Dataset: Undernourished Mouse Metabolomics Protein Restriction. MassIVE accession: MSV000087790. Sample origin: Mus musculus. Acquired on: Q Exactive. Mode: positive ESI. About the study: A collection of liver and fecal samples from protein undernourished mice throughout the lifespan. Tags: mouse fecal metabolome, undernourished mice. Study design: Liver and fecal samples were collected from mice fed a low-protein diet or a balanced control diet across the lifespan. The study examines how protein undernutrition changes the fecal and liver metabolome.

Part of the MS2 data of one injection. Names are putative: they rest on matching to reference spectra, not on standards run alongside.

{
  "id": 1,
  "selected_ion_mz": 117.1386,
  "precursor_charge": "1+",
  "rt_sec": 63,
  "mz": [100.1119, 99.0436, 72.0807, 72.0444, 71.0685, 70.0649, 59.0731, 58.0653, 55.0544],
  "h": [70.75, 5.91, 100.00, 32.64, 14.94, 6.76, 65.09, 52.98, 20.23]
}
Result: Best ion formula, uncertain: C6H17N2+. Class: Organonitrogen compounds.
Peaks:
  55.0544 C4H7+ loss of C2H10N2
  58.0653 C3H8N+ loss of C3H9N
  72.0807 C4H10N+ loss of C2H7N
  100.1119 C6H14N+ loss of NH3

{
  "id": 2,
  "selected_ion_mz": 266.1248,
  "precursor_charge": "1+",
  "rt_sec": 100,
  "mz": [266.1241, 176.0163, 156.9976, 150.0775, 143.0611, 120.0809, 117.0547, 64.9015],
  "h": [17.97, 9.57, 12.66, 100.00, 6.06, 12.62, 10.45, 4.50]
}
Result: Likely formula C11H15N5O3 ([M+H]+, ion C11H16N5O3+).
Structure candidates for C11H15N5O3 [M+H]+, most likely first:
  N6-Methyl-deoxyadenosine, CNc1ncnc2c1ncn2C1CC(O)C(CO)O1, p=0.18
  other, p=0.82
Peaks:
  117.0547 C5H9O3+
  120.0809 C8H10N+
  143.0611 C9H7N2+
  150.0775 C6H8N5+
  266.1241 C11H16N5O3+ precursor

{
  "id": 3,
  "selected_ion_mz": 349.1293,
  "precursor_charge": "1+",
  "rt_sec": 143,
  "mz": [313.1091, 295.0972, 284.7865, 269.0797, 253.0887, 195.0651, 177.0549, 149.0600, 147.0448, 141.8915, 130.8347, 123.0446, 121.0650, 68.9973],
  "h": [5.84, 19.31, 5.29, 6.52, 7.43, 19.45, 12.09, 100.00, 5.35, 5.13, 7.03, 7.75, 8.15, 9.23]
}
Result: Likely formula C18H20O7 ([M+H]+, ion C18H21O7+).
Peaks:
  68.9973 C3HO2+
  121.0650 C8H9O+
  123.0446 C7H7O2+
  147.0448 C9H7O2+
  149.0600 C9H9O2+
  177.0549 C10H9O3+
  195.0651 C10H11O4+
  295.0972 C18H15O4+ loss of 3 H2O
  313.1091 C18H17O5+ loss of 2 H2O

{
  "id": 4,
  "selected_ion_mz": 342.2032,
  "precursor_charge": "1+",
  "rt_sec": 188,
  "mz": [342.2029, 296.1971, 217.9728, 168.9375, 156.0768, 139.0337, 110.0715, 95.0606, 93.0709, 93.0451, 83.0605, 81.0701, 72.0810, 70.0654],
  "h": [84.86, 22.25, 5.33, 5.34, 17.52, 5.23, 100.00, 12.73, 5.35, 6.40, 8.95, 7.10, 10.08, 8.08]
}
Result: Likely formula C16H27N3O5 ([M+H]+, ion C16H28N3O5+). Class: Carboxylic acids and derivatives.
Structure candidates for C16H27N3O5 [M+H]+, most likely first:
  O=C(CC(O)CCCCCCCO)NC(Cc1cnc[nH]1)C(=O)O (in silico), p=0.16
  other, p=0.84
Peaks:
  70.0654 C4H8N+
  72.0810 C4H10N+
  81.0701 C6H9+
  83.0605 C4H7N2+
  93.0451 C5H5N2+
  93.0709 C7H9+
  95.0606 C5H7N2+
  110.0715 C5H8N3+
  156.0768 C6H10N3O2+
  296.1971 C15H26N3O3+ loss of CH2O2
  342.2029 C16H28N3O5+ precursor

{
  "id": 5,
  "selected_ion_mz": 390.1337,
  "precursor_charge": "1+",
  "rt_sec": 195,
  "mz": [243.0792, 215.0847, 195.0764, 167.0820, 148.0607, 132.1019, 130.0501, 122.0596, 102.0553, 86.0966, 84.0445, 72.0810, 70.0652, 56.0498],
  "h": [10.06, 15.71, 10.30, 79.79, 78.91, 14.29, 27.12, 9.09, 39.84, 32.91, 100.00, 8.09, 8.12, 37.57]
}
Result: The ion is C15H24N3O7S+.
Structure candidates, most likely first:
  Glu-Met-Glu, CSCCC(NC(=O)C(N)CCC(=O)O)C(=O)NC(CCC(=O)O)C(=O)O as [M+H-H2O]+, p=0.13
  CSCCC(NC(=O)C1CCC(=O)N1)C(=O)NC(CCC(=O)O)C(=O)O as [M+H]+ (in silico), p=0.11
  CC=C(NC(=O)C(CCSC)NC=O)C(=O)NC(CCC(=O)O)C(=O)O as [M+H]+ (in silico), p=0.04
  other, p=0.72
Peaks:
  56.0498 C3H6N+
  70.0652 C4H8N+
  72.0810 C4H10N+
  84.0445 C4H6NO+
  86.0966 C5H12N+
  102.0553 C4H8NO2+
  122.0596 C7H8NO+
  130.0501 C5H8NO3+
  132.1019 C6H14NO2+
  148.0607 C5H10NO4+
  167.0820 C8H11N2O2+
  195.0764 C9H11N2O3+
  215.0847 C9H15N2O2S+
  243.0792 C10H15N2O3S+

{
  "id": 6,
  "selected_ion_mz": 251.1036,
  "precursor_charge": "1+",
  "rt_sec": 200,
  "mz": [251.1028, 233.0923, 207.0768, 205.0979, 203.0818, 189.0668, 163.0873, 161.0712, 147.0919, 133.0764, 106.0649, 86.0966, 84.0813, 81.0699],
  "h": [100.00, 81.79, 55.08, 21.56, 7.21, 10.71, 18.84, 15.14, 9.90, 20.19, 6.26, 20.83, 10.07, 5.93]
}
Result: The ion is C12H15N2O4+.
Peaks:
  81.0699 C6H9+
  84.0813 C5H10N+
  106.0649 C7H8N+
  133.0764 C8H9N2+
  147.0919 C9H11N2+
  161.0712 C9H9N2O+ loss of C3H6O3
  163.0873 C9H11N2O+ loss of C3H4O3
  189.0668 C10H9N2O2+ loss of C2H6O2
  203.0818 C11H11N2O2+ loss of CH4O2
  205.0979 C11H13N2O2+ loss of CH2O2
  207.0768 C10H11N2O3+ loss of C2H4O
  233.0923 C12H13N2O3+ loss of H2O
  251.1028 C12H15N2O4+ precursor

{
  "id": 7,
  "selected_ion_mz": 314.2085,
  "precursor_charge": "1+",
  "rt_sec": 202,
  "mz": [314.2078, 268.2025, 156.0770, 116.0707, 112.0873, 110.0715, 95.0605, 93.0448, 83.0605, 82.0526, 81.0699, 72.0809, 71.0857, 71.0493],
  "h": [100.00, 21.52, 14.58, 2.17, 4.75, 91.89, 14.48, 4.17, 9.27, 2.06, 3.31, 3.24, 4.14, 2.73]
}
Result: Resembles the [M+H]+ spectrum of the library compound (CCCCCCCCC(=O)NC(Cc1c[nH]cn1)C(=O)O, m/z 296.1969); the precursor differs by +H2O. Ion formula C15H28N3O4+. Suggests water added: a hydrated form, or a less dehydrated ion of the same compound. Treat the relationship as a lead only.
Peaks:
  71.0493 C4H7O+
  72.0809 C4H10N+
  81.0699 C6H9+
  83.0605 C4H7N2+
  93.0448 C5H5N2+
  95.0605 C5H7N2+
  110.0715 C5H8N3+
  112.0873 C5H10N3+
  116.0707 C5H10NO2+
  156.0770 C6H10N3O2+
  268.2025 C14H26N3O2+ loss of CH2O2
  314.2078 C15H28N3O4+ precursor

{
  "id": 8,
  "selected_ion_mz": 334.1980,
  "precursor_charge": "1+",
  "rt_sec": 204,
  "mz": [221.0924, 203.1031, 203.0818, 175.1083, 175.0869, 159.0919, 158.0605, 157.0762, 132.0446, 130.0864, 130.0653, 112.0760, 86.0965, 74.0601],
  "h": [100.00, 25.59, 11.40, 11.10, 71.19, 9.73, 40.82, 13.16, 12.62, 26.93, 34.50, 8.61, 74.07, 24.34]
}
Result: Likely formula C14H27N3O6 ([M+H]+, ion C14H28N3O6+).
Peaks:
  74.0601 C3H8NO+
  86.0965 C5H12N+
  112.0760 C6H10NO+
  130.0653 C9H8N+
  130.0864 C6H12NO2+
  132.0446 C8H6NO+
  157.0762 C10H9N2+
  158.0605 C10H8NO+
  159.0919 C10H11N2+
  175.0869 C10H11N2O+
  175.1083 C7H15N2O3+
  203.0818 C11H11N2O2+
  203.1031 C8H15N2O4+
  221.0924 C11H13N2O3+

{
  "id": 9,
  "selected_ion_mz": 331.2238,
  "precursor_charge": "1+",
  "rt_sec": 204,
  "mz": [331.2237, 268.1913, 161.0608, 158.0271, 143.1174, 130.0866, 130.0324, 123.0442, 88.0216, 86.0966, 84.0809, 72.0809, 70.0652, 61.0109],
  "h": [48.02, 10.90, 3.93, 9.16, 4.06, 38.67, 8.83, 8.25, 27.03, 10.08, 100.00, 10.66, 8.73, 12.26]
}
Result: Likely formula C16H30N2O5 ([M+H]+, ion C16H31N2O5+). Class: Carboxylic acids and derivatives.
Structure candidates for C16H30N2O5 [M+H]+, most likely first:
  NC(CCCCNC(=O)CCCCCCCCC(=O)O)C(=O)O (in silico), p=0.12
  NCCCCC(NC(=O)CCCCCCCCC(=O)O)C(=O)O (in silico), p=0.07
  other, p=0.81
Peaks:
  70.0652 C4H8N+
  72.0809 C4H10N+
  84.0809 C5H10N+
  86.0966 C5H12N+
  123.0442 C7H7O2+
  130.0866 C6H12NO2+
  143.1174 C7H15N2O+
  268.1913 C15H26NO3+ loss of CH5NO2
  331.2237 C16H31N2O5+ precursor

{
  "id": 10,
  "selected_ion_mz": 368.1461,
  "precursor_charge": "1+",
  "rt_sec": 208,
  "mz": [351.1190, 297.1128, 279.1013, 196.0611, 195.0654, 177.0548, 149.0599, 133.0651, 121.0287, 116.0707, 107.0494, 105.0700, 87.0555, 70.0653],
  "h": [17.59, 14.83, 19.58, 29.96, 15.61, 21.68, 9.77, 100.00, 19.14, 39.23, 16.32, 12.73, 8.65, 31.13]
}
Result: The ion is C16H22N3O7+.
Peaks:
  70.0653 C4H8N+
  87.0555 C3H7N2O+
  105.0700 C8H9+
  107.0494 C7H7O+
  116.0707 C5H10NO2+
  121.0287 C7H5O2+
  133.0651 C9H9O+
  149.0599 C9H9O2+
  177.0548 C10H9O3+
  195.0654 C10H11O4+
  196.0611 C9H10NO4+
  279.1013 C16H13N3O2+•
  351.1190 C16H19N2O7+ loss of NH3

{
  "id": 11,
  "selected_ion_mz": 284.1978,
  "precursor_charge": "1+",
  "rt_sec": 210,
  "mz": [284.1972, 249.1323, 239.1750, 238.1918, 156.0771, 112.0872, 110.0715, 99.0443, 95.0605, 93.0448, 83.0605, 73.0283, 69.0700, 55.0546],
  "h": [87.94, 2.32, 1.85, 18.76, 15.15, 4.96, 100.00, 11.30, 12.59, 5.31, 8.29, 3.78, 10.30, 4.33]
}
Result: Likely formula C14H25N3O3 ([M+H]+, ion C14H26N3O3+). Class: Carboxylic acids and derivatives.
Peaks:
  55.0546 C4H7+
  69.0700 C5H9+
  83.0605 C4H7N2+
  93.0448 C5H5N2+
  95.0605 C5H7N2+
  99.0443 C5H7O2+
  110.0715 C5H8N3+
  112.0872 C5H10N3+
  156.0771 C6H10N3O2+
  238.1918 C13H24N3O+ loss of CH2O2
  284.1972 C14H26N3O3+ precursor

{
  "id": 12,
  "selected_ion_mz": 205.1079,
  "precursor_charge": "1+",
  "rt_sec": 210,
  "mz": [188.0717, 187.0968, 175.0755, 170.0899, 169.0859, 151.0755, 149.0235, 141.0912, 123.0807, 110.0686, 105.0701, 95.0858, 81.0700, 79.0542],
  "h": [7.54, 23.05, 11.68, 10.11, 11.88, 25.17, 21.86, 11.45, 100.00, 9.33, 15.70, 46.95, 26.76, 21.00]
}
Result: Likely formula C9H16O5 ([M+H]+, ion C9H17O5+).
Structure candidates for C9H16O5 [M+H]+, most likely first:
  4-hydroxynonanedioic acid, O=C(O)CCCCC(O)CCC(=O)O, p=0.15
  3-hydroxynonanedioic acid, O=C(O)CCCCCC(O)CC(=O)O (in silico), p=0.08
  2-hydroxynonanedioic acid, O=C(O)CCCCCCC(O)C(=O)O, p=0.07
  other, p=0.70
Peaks:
  79.0542 C6H7+
  81.0700 C6H9+
  95.0858 C7H11+
  105.0701 C8H9+
  123.0807 C8H11O+ loss of CH6O4
  141.0912 C8H13O2+ loss of CH2O2 + H2O
  151.0755 C9H11O2+ loss of 3 H2O
  169.0859 C9H13O3+ loss of 2 H2O
  187.0968 C9H15O4+ loss of H2O

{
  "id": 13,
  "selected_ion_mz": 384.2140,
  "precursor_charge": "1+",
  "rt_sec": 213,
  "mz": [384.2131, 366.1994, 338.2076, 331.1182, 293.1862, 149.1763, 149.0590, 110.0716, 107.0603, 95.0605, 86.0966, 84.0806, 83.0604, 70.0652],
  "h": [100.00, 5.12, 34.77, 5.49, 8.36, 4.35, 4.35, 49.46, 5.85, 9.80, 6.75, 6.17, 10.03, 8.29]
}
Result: Likely formula C18H29N3O6 ([M+H]+, ion C18H30N3O6+).
Structure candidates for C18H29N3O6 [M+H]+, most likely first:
  O=C(O)CCCCCCCCCC(O)C(=O)NC(Cc1cnc[nH]1)C(=O)O (in silico), p=0.12
  O=C(CCCCCCCC(=O)OCCCO)NC(Cc1c[nH]cn1)C(=O)O (in silico), p=0.03
  other, p=0.85
Peaks:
  70.0652 C4H8N+
  83.0604 C4H7N2+
  84.0806 C5H10N+
  86.0966 C5H12N+
  95.0605 C5H7N2+
  107.0603 C6H7N2+
  110.0716 C5H8N3+
  293.1862 C16H25N2O3+ loss of C2H5NO3
  338.2076 C17H28N3O4+ loss of CH2O2
  384.2131 C18H30N3O6+ precursor

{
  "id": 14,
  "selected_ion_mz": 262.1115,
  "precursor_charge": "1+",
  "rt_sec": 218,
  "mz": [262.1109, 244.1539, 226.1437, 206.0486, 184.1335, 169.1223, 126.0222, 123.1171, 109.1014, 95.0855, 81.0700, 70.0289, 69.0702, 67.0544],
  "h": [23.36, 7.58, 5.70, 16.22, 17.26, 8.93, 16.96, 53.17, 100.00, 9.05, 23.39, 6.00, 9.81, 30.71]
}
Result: The ion is C11H20NO4S+.
Peaks:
  67.0544 C5H7+
  69.0702 C5H9+
  70.0289 C3H4NO+
  81.0700 C6H9+
  95.0855 C7H11+
  109.1014 C8H13+
  123.1171 C9H15+
  126.0222 C2H8NO3S+
  169.1223 C10H17O2+ loss of CH3NO2S
  184.1335 C10H18NO2+ loss of CH2O2S
  206.0486 C7H12NO4S+ loss of C4H8
  262.1109 C11H20NO4S+ precursor

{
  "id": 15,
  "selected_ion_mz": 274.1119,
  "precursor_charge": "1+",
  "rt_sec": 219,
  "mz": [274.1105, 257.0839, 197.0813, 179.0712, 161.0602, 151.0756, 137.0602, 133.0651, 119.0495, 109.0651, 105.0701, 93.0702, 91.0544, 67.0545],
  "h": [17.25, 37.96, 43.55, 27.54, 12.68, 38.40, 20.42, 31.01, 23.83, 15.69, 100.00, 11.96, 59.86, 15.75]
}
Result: Best ion formula, uncertain: C12H20NO4S+.
Peaks:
  67.0545 C5H7+
  91.0544 C7H7+
  93.0702 C7H9+
  105.0701 C8H9+
  109.0651 C7H9O+
  119.0495 C8H7O+
  133.0651 C9H9O+
  137.0602 C8H9O2+
  151.0756 C9H11O2+
  161.0602 C10H9O2+
  179.0712 C10H11O3+ loss of C2H9NOS
  197.0813 C10H13O4+ loss of C2H7NS
  257.0839 C12H17O4S+ loss of NH3
  274.1105 C12H20NO4S+ precursor

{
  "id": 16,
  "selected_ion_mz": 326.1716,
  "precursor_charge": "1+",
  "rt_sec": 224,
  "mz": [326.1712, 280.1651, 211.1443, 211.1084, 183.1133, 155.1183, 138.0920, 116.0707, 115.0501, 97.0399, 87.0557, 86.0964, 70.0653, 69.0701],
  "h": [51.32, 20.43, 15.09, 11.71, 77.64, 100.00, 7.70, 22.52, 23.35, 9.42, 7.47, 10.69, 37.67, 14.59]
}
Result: Best ion formula, uncertain: C15H24N3O5+. Another ion of the same compound would help confirm this.
Peaks:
  69.0701 C5H9+
  70.0653 C4H8N+
  86.0964 C5H12N+
  87.0557 C3H7N2O+
  97.0399 C4H5N2O+
  115.0501 C4H7N2O2+
  116.0707 C5H10NO2+
  138.0920 C8H12NO+
  155.1183 C8H15N2O+
  183.1133 C9H15N2O2+
  211.1084 C10H15N2O3+
  211.1443 C11H19N2O2+
  280.1651 C14H22N3O3+ loss of CH2O2
  326.1712 C15H24N3O5+ precursor

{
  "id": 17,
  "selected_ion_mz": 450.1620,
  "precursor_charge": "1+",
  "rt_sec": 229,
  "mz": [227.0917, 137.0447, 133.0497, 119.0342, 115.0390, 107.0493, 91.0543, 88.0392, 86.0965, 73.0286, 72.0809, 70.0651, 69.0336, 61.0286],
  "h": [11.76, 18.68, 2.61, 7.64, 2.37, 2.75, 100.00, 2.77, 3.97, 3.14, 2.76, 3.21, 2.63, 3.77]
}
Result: Best formula C18H24O12 as [M+NH4]+; not identified further.
Peaks:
  91.0543 C7H7+
  119.0342 C4H7O4+
  137.0447 C4H9O5+
  227.0917 C11H15O5+

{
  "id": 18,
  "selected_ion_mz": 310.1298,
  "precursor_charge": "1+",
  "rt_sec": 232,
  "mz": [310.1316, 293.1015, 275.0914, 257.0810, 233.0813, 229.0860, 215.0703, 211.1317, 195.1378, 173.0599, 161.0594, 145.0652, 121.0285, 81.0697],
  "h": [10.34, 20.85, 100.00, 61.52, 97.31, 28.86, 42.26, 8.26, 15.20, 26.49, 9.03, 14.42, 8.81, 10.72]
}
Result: The ion is C15H20NO6+.
Peaks:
  81.0697 C6H9+
  121.0285 C7H5O2+
  145.0652 C10H9O+
  161.0594 C10H9O2+
  173.0599 C11H9O2+
  195.1378 C12H19O2+
  215.0703 C13H11O3+ loss of C2H9NO3
  229.0860 C14H13O3+ loss of CH7NO3
  233.0813 C13H13O4+ loss of C2H7NO2
  257.0810 C15H13O4+ loss of 2 H2O + NH3
  275.0914 C15H15O5+ loss of H2O + NH3
  293.1015 C15H17O6+ loss of NH3
  310.1316 C15H20NO6+ precursor

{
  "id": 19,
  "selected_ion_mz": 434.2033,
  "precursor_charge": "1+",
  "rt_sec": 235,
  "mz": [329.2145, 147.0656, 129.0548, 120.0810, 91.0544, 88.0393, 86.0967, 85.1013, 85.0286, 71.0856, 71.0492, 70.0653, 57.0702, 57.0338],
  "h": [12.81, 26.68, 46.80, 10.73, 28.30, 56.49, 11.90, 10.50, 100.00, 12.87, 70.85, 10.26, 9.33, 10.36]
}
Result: The ion is C19H32NO10+. Class: Organooxygen compounds.
Peaks:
  57.0338 C3H5O+
  57.0702 C4H9+
  71.0492 C4H7O+
  71.0856 C5H11+
  85.0286 C4H5O2+
  85.1013 C6H13+
  91.0544 C7H7+
  129.0548 C6H9O3+
  147.0656 C6H11O4+

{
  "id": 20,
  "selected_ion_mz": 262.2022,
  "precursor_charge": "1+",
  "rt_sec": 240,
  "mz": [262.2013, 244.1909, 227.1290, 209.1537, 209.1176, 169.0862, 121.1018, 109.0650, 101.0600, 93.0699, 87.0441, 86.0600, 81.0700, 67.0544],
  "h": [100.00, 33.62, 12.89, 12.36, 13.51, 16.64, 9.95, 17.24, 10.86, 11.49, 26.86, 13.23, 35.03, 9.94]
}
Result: Likely formula C13H27NO4 ([M+H]+, ion C13H28NO4+).
Peaks:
  67.0544 C5H7+
  81.0700 C6H9+
  86.0600 C4H8NO+
  87.0441 C4H7O2+
  93.0699 C7H9+
  101.0600 C5H9O2+
  109.0650 C7H9O+
  121.1018 C9H13+
  209.1537 C13H21O2+ loss of 2 H2O + NH3
  244.1909 C13H26NO3+ loss of H2O
  262.2013 C13H28NO4+ precursor

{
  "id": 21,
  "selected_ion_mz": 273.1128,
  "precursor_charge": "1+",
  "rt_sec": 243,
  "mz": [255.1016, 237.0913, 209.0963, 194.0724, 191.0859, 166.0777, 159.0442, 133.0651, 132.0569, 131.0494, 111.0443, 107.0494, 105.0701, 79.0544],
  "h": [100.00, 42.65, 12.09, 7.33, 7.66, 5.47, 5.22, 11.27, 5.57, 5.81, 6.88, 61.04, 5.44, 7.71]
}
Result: Likely formula C16H16O4 ([M+H]+, ion C16H17O4+).
Peaks:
  79.0544 C6H7+
  105.0701 C8H9+
  107.0494 C7H7O+
  111.0443 C6H7O2+
  131.0494 C9H7O+
  133.0651 C9H9O+
  159.0442 C10H7O2+
  191.0859 C15H11+ loss of CH6O4
  209.0963 C15H13O+ loss of CH2O2 + H2O
  237.0913 C16H13O2+ loss of 2 H2O
  255.1016 C16H15O3+ loss of H2O

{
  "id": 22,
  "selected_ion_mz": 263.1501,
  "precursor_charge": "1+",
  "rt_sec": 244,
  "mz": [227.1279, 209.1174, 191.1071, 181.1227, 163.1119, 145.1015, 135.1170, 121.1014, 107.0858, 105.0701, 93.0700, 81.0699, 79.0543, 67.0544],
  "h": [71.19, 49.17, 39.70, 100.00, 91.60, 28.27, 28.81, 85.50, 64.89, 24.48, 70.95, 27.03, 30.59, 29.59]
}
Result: Likely formula C12H22O6 ([M+H]+, ion C12H23O6+).
Peaks:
  67.0544 C5H7+
  79.0543 C6H7+
  81.0699 C6H9+
  93.0700 C7H9+
  105.0701 C8H9+
  107.0858 C8H11+
  121.1014 C9H13+
  135.1170 C10H15+
  145.1015 C11H13+
  163.1119 C11H15O+
  181.1227 C11H17O2+ loss of CH6O4
  191.1071 C12H15O2+ loss of H8O4
  209.1174 C12H17O3+ loss of 3 H2O
  227.1279 C12H19O4+ loss of 2 H2O

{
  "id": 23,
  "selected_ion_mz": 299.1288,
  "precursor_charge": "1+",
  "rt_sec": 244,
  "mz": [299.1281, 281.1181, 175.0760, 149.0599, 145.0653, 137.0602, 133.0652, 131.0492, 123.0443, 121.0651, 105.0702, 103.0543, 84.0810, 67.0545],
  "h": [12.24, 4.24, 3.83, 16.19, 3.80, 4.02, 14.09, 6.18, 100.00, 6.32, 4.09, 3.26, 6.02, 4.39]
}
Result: The ion is C18H19O4+.
Peaks:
  67.0545 C5H7+
  105.0702 C8H9+
  121.0651 C8H9O+
  123.0443 C7H7O2+
  131.0492 C9H7O+
  133.0652 C9H9O+
  137.0602 C8H9O2+
  149.0599 C9H9O2+
  281.1181 C18H17O3+ loss of H2O
  299.1281 C18H19O4+ precursor

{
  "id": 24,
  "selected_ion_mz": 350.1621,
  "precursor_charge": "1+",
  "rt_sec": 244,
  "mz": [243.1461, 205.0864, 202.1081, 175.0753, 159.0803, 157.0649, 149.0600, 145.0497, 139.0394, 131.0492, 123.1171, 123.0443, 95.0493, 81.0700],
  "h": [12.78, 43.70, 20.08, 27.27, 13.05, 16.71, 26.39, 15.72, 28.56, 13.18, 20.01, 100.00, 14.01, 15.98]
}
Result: The ion is C18H24NO6+.
Peaks:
  81.0700 C6H9+
  95.0493 C6H7O+
  123.0443 C7H7O2+
  123.1171 C9H15+
  131.0492 C9H7O+
  139.0394 C7H7O3+
  145.0497 C6H9O4+
  149.0600 C9H9O2+
  157.0649 C11H9O+
  159.0803 C11H11O+
  175.0753 C11H11O2+
  202.1081 C9H16NO4+
  205.0864 C12H13O3+

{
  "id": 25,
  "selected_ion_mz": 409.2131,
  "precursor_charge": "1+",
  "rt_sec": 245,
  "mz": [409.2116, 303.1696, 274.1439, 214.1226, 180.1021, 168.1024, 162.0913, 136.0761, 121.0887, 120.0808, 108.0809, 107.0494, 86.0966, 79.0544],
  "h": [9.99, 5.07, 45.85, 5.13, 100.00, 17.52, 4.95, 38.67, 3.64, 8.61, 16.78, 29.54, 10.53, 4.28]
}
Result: Likely formula C24H28N2O4 ([M+H]+, ion C24H29N2O4+).
Peaks:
  79.0544 C6H7+
  86.0966 C5H12N+
  107.0494 C7H7O+
  108.0809 C7H10N+
  120.0808 C8H10N+
  136.0761 C8H10NO+
  162.0913 C10H12NO+
  168.1024 C9H14NO2+
  180.1021 C10H14NO2+
  214.1226 C14H16NO+
  274.1439 C16H20NO3+
  303.1696 C17H23N2O3+
  409.2116 C24H29N2O4+ precursor

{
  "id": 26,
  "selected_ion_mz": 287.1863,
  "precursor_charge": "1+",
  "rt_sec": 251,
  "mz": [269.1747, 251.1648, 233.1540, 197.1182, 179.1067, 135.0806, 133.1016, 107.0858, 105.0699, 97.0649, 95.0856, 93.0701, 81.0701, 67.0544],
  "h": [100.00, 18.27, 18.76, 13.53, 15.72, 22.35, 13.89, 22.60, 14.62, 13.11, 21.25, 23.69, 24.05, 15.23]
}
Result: Likely formula C15H26O5 ([M+H]+, ion C15H27O5+).
Peaks:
  67.0544 C5H7+
  81.0701 C6H9+
  93.0701 C7H9+
  95.0856 C7H11+
  97.0649 C6H9O+
  105.0699 C8H9+
  107.0858 C8H11+
  133.1016 C10H13+
  135.0806 C9H11O+
  197.1182 C11H17O3+ loss of C4H10O2
  233.1540 C15H21O2+ loss of 3 H2O
  251.1648 C15H23O3+ loss of 2 H2O
  269.1747 C15H25O4+ loss of H2O

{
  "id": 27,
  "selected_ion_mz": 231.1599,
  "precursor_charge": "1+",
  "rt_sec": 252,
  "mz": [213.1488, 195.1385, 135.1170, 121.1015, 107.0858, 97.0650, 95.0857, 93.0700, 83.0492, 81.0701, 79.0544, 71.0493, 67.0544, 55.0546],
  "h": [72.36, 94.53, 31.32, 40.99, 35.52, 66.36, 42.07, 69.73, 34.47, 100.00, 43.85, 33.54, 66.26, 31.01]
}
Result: Likely formula C12H22O4 ([M+H]+, ion C12H23O4+).
Structure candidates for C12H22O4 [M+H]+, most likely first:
  Dodecanedioic acid, O=C(O)CCCCCCCCCCC(=O)O, p=0.26
  other, p=0.74
Peaks:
  55.0546 C4H7+
  67.0544 C5H7+
  71.0493 C4H7O+
  79.0544 C6H7+
  81.0701 C6H9+
  83.0492 C5H7O+
  93.0700 C7H9+
  95.0857 C7H11+
  97.0650 C6H9O+
  107.0858 C8H11+
  121.1015 C9H13+
  135.1170 C10H15+ loss of C2H8O4
  195.1385 C12H19O2+ loss of 2 H2O
  213.1488 C12H21O3+ loss of H2O

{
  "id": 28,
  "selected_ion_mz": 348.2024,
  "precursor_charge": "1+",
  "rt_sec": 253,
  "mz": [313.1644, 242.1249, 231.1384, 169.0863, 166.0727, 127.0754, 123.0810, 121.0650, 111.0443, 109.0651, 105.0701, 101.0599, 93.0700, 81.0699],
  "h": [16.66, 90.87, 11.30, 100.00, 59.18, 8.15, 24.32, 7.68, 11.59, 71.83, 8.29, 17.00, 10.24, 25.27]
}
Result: The ion is C16H30NO7+.
Peaks:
  81.0699 C6H9+
  93.0700 C7H9+
  101.0599 C5H9O2+
  105.0701 C8H9+
  109.0651 C7H9O+
  111.0443 C6H7O2+
  121.0650 C8H9O+
  123.0810 C8H11O+
  127.0754 C7H11O2+
  169.0863 C9H13O3+
  231.1384 C15H19O2+
  242.1249 C8H20NO7+
  313.1644 C16H25O6+ loss of H2O + NH3

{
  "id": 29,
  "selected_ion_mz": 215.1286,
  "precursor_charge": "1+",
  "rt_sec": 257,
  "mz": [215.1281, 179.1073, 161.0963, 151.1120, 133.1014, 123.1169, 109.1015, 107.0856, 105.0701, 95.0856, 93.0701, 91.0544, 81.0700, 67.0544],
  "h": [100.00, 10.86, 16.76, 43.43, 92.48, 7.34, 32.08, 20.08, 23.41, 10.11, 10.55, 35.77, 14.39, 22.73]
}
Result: [M+H]+ of C11H18O4. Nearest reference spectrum 2-Undecenedioic acid, O=C(O)C=CCCCCCCCC(=O)O; the fit is partial, so an isomer is as likely. Shorthand FA 11:2;O2. Compound class: Lipids and lipid-like molecules / Fatty Acyls.
Peaks:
  81.0700 C6H9+
  91.0544 C7H7+
  93.0701 C7H9+
  105.0701 C8H9+
  107.0856 C8H11+
  109.1015 C8H13+
  123.1169 C9H15+ loss of C2H4O4
  133.1014 C10H13+ loss of CH6O4
  151.1120 C10H15O+ loss of CH2O2 + H2O
  215.1281 C11H19O4+ precursor

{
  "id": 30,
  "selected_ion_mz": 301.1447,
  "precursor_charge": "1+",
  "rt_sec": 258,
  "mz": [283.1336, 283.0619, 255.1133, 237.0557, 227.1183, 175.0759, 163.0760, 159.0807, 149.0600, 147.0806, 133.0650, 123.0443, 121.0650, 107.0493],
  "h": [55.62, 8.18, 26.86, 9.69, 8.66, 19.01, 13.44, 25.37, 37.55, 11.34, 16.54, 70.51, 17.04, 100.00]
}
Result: The ion is C18H21O4+.
Peaks:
  107.0493 C7H7O+
  121.0650 C8H9O+
  123.0443 C7H7O2+
  133.0650 C9H9O+
  147.0806 C10H11O+
  149.0600 C9H9O2+
  159.0807 C11H11O+
  163.0760 C10H11O2+
  175.0759 C11H11O2+
  283.1336 C18H19O3+ loss of H2O

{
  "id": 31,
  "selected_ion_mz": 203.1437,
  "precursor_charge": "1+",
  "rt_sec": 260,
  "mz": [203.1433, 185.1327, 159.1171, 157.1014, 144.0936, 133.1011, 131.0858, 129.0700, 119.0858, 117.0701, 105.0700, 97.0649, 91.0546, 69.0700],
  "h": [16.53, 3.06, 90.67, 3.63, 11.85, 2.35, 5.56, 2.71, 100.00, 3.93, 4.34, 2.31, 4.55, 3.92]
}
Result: The ion is C14H19O+.
Peaks:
  91.0546 C7H7+
  105.0700 C8H9+ loss of C6H10O
  119.0858 C9H11+ loss of C5H8O
  131.0858 C10H11+ loss of C4H8O
  144.0936 C11H12+•
  159.1171 C12H15+ loss of C2H4O
  203.1433 C14H19O+ precursor

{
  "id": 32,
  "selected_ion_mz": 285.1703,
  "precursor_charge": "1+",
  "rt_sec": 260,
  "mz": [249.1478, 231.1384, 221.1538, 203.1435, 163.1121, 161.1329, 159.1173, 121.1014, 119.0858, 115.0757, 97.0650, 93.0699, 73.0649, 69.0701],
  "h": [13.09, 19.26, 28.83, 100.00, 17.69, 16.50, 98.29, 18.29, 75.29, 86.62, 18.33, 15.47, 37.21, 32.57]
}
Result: The ion is C15H25O5+.
Peaks:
  69.0701 C5H9+
  73.0649 C4H9O+
  93.0699 C7H9+
  97.0650 C6H9O+
  115.0757 C6H11O2+
  119.0858 C9H11+
  121.1014 C9H13+
  159.1173 C12H15+
  161.1329 C12H17+
  163.1121 C11H15O+
  203.1435 C14H19O+ loss of CH6O4
  221.1538 C14H21O2+ loss of CH2O2 + H2O
  231.1384 C15H19O2+ loss of 3 H2O
  249.1478 C15H21O3+ loss of 2 H2O

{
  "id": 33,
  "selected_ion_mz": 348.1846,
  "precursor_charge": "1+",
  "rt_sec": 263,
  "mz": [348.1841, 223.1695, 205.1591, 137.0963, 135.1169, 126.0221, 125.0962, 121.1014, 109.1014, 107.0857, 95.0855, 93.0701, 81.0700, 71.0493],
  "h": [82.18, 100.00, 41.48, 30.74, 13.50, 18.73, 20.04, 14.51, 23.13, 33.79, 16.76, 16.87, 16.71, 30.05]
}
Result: Likely formula C16H29NO5S ([M+H]+, ion C16H30NO5S+).
Peaks:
  71.0493 C4H7O+
  81.0700 C6H9+
  93.0701 C7H9+
  95.0855 C7H11+
  107.0857 C8H11+
  109.1014 C8H13+
  121.1014 C9H13+
  125.0962 C8H13O+
  126.0221 C2H8NO3S+
  135.1169 C10H15+
  137.0963 C9H13O+
  205.1591 C14H21O+
  223.1695 C14H23O2+
  348.1841 C16H30NO5S+ precursor
